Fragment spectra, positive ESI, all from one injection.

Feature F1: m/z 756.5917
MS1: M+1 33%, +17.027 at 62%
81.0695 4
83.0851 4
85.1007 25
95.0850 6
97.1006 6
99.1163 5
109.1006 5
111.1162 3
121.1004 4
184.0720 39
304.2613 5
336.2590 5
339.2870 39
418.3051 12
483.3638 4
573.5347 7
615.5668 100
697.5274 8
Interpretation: Composition C43H83NO7P+; not identified further. Estimated probability 0.97. Eluted at 742 s. Energy setting: 27.
Peak assignments: m/z 81.0695 C6H9+; m/z 83.0851 C6H11+; m/z 85.1007 C6H13+; m/z 95.0850 C7H11+; m/z 97.1006 C7H13+; m/z 99.1163 C7H15+; m/z 109.1006 C8H13+; m/z 184.0720 C5H15NO4P+; m/z 304.2613 C20H34NO+; m/z 339.2870 C21H39O3+; m/z 418.3051 C22H45NO4P+; m/z 615.5668 C41H75O3+

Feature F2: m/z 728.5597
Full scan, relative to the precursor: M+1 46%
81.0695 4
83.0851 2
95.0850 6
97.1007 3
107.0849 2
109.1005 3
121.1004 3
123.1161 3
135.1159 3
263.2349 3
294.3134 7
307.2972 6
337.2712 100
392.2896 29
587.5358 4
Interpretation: Composition C41H79NO7P+; not identified further. Estimated probability 1.00. Eluted at 741 s. Energy setting: 27.
Peak assignments: m/z 81.0695 C6H9+; m/z 95.0850 C7H11+; m/z 294.3134 C20H40N+; m/z 307.2972 C21H39O+; m/z 337.2712 C21H37O3+; m/z 392.2896 C20H43NO4P+

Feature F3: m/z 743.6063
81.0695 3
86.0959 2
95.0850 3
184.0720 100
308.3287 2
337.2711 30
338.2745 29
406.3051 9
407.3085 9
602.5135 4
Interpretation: C42H84N2O6P+; most likely C42H83N2O6P as [M+H]+. No structure assigned. Estimated probability 0.91. Eluted at 739 s. Energy setting: 27.
Peak assignments: m/z 184.0720 C5H15NO4P+; m/z 337.2711 C21H37O3+; m/z 406.3051 C21H45NO4P+

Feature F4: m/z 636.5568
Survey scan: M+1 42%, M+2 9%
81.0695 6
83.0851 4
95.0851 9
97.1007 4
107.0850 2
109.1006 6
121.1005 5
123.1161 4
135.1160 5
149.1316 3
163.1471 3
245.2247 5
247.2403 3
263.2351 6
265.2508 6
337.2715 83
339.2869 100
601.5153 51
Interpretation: diacylglycerol; DG 18:1_18:2; C39H70O5; [M+NH4]+. Eluted at 745 s. Energy setting: 27.
Peak assignments: m/z 81.0695 C6H9+; m/z 95.0851 C7H11+; m/z 97.1007 C7H13+; m/z 109.1006 C8H13+; m/z 121.1005 C9H13+; m/z 123.1161 C9H15+; m/z 135.1160 C10H15+; m/z 245.2247 C18H29+; m/z 263.2351 C18H31O+; m/z 265.2508 C18H33O+; m/z 337.2715 C21H37O3+; m/z 339.2869 C21H39O3+; m/z 601.5153 C39H69O4+ (H2O + NH3 lost)

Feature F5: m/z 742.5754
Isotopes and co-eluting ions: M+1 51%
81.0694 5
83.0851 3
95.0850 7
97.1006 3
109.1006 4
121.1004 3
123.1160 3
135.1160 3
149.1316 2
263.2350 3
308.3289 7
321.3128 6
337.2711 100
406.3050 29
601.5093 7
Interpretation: Composition C42H81NO7P+; not identified further. Estimated probability 0.99. Eluted at 742 s. Energy setting: 27.
Peak assignments: m/z 81.0694 C6H9+; m/z 95.0850 C7H11+; m/z 308.3289 C21H42N+; m/z 321.3128 C22H41O+; m/z 337.2711 C21H37O3+; m/z 406.3050 C21H45NO4P+

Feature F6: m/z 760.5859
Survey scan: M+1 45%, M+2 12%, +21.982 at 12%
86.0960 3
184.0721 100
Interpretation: C42H83NO8P+; most likely C42H82NO8P as [M+H]+. No structure assigned. Class: Glycerophospholipids. Estimated probability 0.94. Eluted at 743 s. Energy setting: 27.
Peak assignments: m/z 184.0721 C5H15NO4P+

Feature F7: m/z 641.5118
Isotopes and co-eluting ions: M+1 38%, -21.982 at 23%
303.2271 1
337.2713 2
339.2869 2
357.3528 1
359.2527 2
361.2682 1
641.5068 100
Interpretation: C39H70NaO5+; most likely C39H70O5 as [M+Na]+. No structure assigned. Estimated probability 0.97. Eluted at 740 s. Energy setting: 27.
Peak assignments: m/z 303.2271 C18H32NaO2+; m/z 337.2713 C21H37O3+; m/z 339.2869 C21H39O3+; m/z 359.2527 C21H36NaO3+; m/z 361.2682 C21H38NaO3+; m/z 641.5068 precursor

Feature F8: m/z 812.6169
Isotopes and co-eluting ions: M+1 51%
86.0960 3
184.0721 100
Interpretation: [M+H]+ of PC 38:3, C46H86NO8P. Estimated probability 0.96. Eluted at 741 s. Energy setting: 27.
Peak assignments: m/z 184.0721 C5H15NO4P+

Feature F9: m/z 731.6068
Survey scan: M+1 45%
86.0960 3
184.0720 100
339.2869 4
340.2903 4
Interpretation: [M+H]+ of SM 36:1;O2, C41H83N2O6P (rule-based lipid annotation). Eluted at 745 s. Energy setting: 27.
Peak assignments: m/z 184.0720 C5H15NO4P+

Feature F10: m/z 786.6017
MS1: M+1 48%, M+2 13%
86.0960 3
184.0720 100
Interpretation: Composition C44H85NO8P+; not identified further. Class: Glycerophospholipids. Estimated probability 1.00. Eluted at 739 s. Energy setting: 27.
Peak assignments: m/z 184.0720 C5H15NO4P+

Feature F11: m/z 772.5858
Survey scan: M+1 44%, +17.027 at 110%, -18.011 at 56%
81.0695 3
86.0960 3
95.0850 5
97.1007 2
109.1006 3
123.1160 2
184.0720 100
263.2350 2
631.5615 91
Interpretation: Composition C43H83NO8P+; not identified further. Class: Glycerophospholipids. Estimated probability 1.00. Eluted at 740 s. Energy setting: 27.
Peak assignments: m/z 95.0850 C7H11+; m/z 184.0720 C5H15NO4P+; m/z 631.5615 C41H75O4+

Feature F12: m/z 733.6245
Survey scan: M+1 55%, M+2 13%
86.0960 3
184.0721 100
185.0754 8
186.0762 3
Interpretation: sphingomyelin; SM 36:0;O2; C41H85N2O6P; [M+H]+. Eluted at 739 s. Energy setting: 27.
Peak assignments: m/z 184.0721 C5H15NO4P+

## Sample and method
Source: Helicoverpa armigera
Mass spectrometer: Thermo Fusion Tribrid Orbitrap
Medium: artificial diet
Method: positive mode
Time: late response (48 h)
Treatment: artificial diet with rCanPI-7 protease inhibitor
Material: whole larvae
Sample: sample source: Late
Data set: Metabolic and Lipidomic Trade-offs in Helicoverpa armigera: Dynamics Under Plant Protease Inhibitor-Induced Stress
